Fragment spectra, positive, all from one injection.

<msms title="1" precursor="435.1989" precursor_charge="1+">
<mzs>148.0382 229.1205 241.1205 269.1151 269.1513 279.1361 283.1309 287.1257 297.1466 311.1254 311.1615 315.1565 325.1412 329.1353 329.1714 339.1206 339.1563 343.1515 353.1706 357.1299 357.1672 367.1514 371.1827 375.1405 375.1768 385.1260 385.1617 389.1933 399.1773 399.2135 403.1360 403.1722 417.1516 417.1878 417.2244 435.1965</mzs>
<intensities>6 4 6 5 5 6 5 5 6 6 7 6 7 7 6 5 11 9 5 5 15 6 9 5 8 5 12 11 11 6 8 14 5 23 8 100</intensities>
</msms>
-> Ion formula C23H31O8+; adduct and structure open. Confidence 0.99. tR 402 s.
Fragment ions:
435.1965 C23H31O8+ precursor
417.1878 C23H29O7+
403.1722 C22H27O7+
399.1773 C23H27O6+
389.1933 C22H29O6+
385.1617 C22H25O6+
375.1768 C21H27O6+
375.1405 C20H23O7+
371.1827 C22H27O5+
367.1514 C22H23O5+
357.1672 C21H25O5+
357.1299 C20H21O6+
343.1515 C20H23O5+
339.1563 C21H23O4+
339.1206 C20H19O5+
329.1714 C20H25O4+
329.1353 C19H21O5+
325.1412 C20H21O4+
315.1565 C19H23O4+
311.1615 C20H23O3+
297.1466 C19H21O3+
287.1257 C17H19O4+
283.1309 C18H19O3+
269.1513 C18H21O2+
269.1151 C17H17O3+
241.1205 C16H17O2+
229.1205 C15H17O2+

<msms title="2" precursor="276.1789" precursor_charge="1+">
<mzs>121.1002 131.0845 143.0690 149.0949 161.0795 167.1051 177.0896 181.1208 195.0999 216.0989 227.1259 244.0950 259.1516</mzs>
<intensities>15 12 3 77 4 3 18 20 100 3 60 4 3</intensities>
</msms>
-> Ion formula C13H26NO5+; adduct and structure open. Likely class: Fatty Acyls. Confidence 1.00. tR 399 s.
Fragment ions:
227.1259 C12H19O4+
195.0999 C11H15O3+
181.1208 C11H17O2+
177.0896 C11H13O2+
149.0949 C10H13O+
131.0845 C10H11+
121.1002 C9H13+

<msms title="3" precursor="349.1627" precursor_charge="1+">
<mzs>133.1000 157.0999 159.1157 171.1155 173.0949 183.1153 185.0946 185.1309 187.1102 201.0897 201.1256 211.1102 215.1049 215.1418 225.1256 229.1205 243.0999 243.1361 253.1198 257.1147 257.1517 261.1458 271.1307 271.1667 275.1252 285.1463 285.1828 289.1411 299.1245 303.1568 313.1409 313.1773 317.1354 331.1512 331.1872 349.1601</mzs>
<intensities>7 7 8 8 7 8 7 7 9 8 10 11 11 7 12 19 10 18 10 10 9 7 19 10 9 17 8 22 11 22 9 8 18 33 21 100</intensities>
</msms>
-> Ion formula C19H25O6+; adduct and structure open. Confidence 1.00. tR 399 s.
Fragment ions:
349.1601 C19H25O6+ precursor
331.1512 C19H23O5+
317.1354 C18H21O5+
313.1409 C19H21O4+
303.1568 C18H23O4+
299.1245 C18H19O4+
289.1411 C17H21O4+
285.1463 C18H21O3+
275.1252 C16H19O4+
271.1667 C18H23O2+
271.1307 C17H19O3+
261.1458 C16H21O3+
257.1517 C17H21O2+
257.1147 C16H17O3+
253.1198 C17H17O2+
243.1361 C16H19O2+
243.0999 C15H15O3+
229.1205 C15H17O2+
225.1256 C16H17O+
215.1418 C15H19O+
215.1049 C14H15O2+
211.1102 C15H15O+
201.1256 C14H17O+
201.0897 C13H13O2+
187.1102 C13H15O+
185.1309 C14H17+
185.0946 C13H13O+
183.1153 C14H15+
173.0949 C12H13O+
171.1155 C13H15+
159.1157 C12H15+
157.0999 C12H13+
133.1000 C10H13+

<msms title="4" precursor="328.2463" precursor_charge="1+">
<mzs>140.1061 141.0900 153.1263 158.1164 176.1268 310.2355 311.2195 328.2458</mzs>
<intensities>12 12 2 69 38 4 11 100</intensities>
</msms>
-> Ion formula C18H34NO4+; adduct and structure open. Confidence 1.00. tR 403 s.
Fragment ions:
328.2458 C18H34NO4+ precursor
311.2195 C18H31O4+
310.2355 C18H32NO3+
176.1268 C8H18NO3+
158.1164 C8H16NO2+
141.0900 C8H13O2+
140.1061 C8H14NO+

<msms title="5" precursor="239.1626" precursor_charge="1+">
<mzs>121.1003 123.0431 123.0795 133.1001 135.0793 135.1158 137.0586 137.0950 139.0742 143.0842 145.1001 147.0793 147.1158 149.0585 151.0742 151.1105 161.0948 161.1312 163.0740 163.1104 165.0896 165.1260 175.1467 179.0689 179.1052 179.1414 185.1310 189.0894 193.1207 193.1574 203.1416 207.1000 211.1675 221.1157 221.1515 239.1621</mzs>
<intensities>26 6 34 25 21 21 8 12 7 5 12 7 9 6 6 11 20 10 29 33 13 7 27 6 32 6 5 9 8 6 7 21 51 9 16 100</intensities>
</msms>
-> Ion formula C14H23O3+; adduct and structure open. Confidence 1.00. tR 402 s.
Fragment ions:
239.1621 C14H23O3+ precursor
221.1515 C14H21O2+
211.1675 C13H23O2+
203.1416 C14H19O+
193.1574 C13H21O+
193.1207 C12H17O2+
185.1310 C14H17+
179.1414 C12H19O+
179.1052 C11H15O2+
175.1467 C13H19+
165.1260 C11H17O+
165.0896 C10H13O2+
163.1104 C11H15O+
161.1312 C12H17+
161.0948 C11H13O+
151.1105 C10H15O+
151.0742 C9H11O2+
147.1158 C11H15+
145.1001 C11H13+
143.0842 C11H11+
139.0742 C8H11O2+
137.0950 C9H13O+
137.0586 C8H9O2+
135.1158 C10H15+
135.0793 C9H11O+
133.1001 C10H13+
123.0795 C8H11O+
123.0431 C7H7O2+
121.1003 C9H13+

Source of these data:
Listed for the study as a whole: Synechococcus, environmental samples
Mass spectrometer: Orbitrap Fusion
Preparation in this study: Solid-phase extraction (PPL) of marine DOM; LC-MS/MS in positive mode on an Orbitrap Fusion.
Method: positive mode MS2, Orbitrap Fusion
Material: marine DOM (PPL extract)
Project: DOM Interlab-LCMS 2021 - lab20
